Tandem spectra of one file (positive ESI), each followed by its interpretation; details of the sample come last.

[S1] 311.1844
strong (>30%): 209.1169 [C12H17O3+]
medium (5-30%): 109.0298 111.0415 153.0544 [C8H9O3+] 163.1146 181.1213 [C11H17O2+] 191.1055 [C12H15O2+] 210.1204 237.1143
weak (<5%): 135.0437 [C8H7O2+]
Which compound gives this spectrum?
Ion C17H27O5+, likely [M+H]+ of C17H26O5; structure open. Eluted at 5.9 min.

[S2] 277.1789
strong (>30%): 147.0434 [C9H7O2+]
medium (5-30%): 119.0500 [C8H7O+] 148.0478 165.0539 [C9H9O3+] 203.1053 [C13H15O2+ loss of C4H10O]
weak (<5%): 188.0845 259.1678
Identity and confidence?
Ion formula C17H25O3+; adduct and structure open. Likely class: Cinnamic acids and derivatives. Eluted at 6.7 min.

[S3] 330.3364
strong (>30%): 330.3365 [C20H44NO2+ (precursor)]
medium (5-30%): 88.0750 106.0853 312.3265 [C20H42NO+ loss of H2O]
weak (<5%): 286.3124
Best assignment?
Ion formula C20H44NO2+; adduct and structure open. Eluted at 7.1 min.

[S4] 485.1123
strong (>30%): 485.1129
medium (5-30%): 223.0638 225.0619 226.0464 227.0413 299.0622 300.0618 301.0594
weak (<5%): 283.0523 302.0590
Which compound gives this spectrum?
Ion formula C23H21F3N2NaO3S+; adduct and structure open. Another ion of the same compound would help confirm this. Eluted at 8.3 min.

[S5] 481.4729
strong (>30%): 226.2160 [C14H28NO+] 282.2798 [C18H36NO+]
medium (5-30%): 225.2334 [C14H29N2+] 227.2189 243.2434 [C14H31N2O+] 254.2495 281.2939 [C18H37N2+] 283.2816 299.3025
weak (<5%): 198.1826 199.1909 244.2491 300.3068 310.3127 481.4783
Best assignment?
Ion C30H61N2O2+, likely [M+H]+ of C30H60N2O2; structure open. Eluted at 10.5 min.
Ranked candidates for C30H60N2O2 [M+H]+: CCCCCCCCCCCCCCCC(=O)NCCNC(=O)CCCCCCCCCCC (in silico) 18% | something else 82%

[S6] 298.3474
strong (>30%): 298.3465 [C20H44N+ (precursor)]
medium (5-30%): 158.1903 [C10H24N+] 186.2213 [C12H28N+]
weak (<5%): 156.1740 [C10H22N+] 215.1289
Identity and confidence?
Ion formula C20H44N+; adduct and structure open. Likely class: Organonitrogen compounds. Eluted at 11.5 min.

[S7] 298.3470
strong (>30%): 298.3464 [C20H44N+ (precursor)]
medium (5-30%): 156.1740 [C10H22N+] 158.1900 [C10H24N+] 186.2231
weak (<5%): 145.9278
Annotation?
Ion formula C20H44N+; adduct and structure open. Likely class: Organonitrogen compounds. Eluted at 12.0 min.

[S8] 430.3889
strong (>30%): 311.2942 [C20H39O2+]
medium (5-30%): 312.2992 430.3895 [C25H52NO4+ (precursor)]
weak (<5%): 173.9892 371.1655
Identity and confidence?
Ion formula C25H52NO4+; adduct and structure open. Eluted at 12.3 min.

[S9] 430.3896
strong (>30%): 311.2944 [C20H39O2+]
medium (5-30%): 312.3005 430.3858 [C25H52NO4+ (precursor)]
weak (<5%): 427.3445
Which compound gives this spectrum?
Ion formula C25H52NO4+; adduct and structure open. Eluted at 12.8 min.

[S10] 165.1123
strong (>30%): 124.0865 [C6H10N3+ loss of C2H3N]
medium (5-30%): 83.0605 [C4H7N2+ loss of C4H6N2] 106.0639 [C7H8N+ loss of CH5N3] 107.0609 [C6H7N2+ loss of C2H6N2] 123.0909 [C7H11N2+ loss of CH2N2] 125.0828 [C5H9N4+ loss of C3H4] 125.1077 [C7H13N2+ loss of CN2] 135.0920 147.0893 148.0849 149.0914 163.0986 165.1125 [C8H13N4+ (precursor)]
weak (<5%): 109.0736 121.0797 132.0657
Which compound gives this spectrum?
Ion formula C8H13N4+; adduct and structure open. Eluted at 13.1 min.

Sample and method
Mass spectrometer: maXis
Study design: Untargeted LC-MS/MS metabolomics of commercial tea products (green, black, white, oolong, pu'er, matcha), comparing tea brewed in hot water for different times with ethanol-extracted dry tea leaves. Designed as a food metabolomics class project.
Sample: run type: blank; method: C18 RP-UHPLC, maXis Impact HD, ESI positive
Data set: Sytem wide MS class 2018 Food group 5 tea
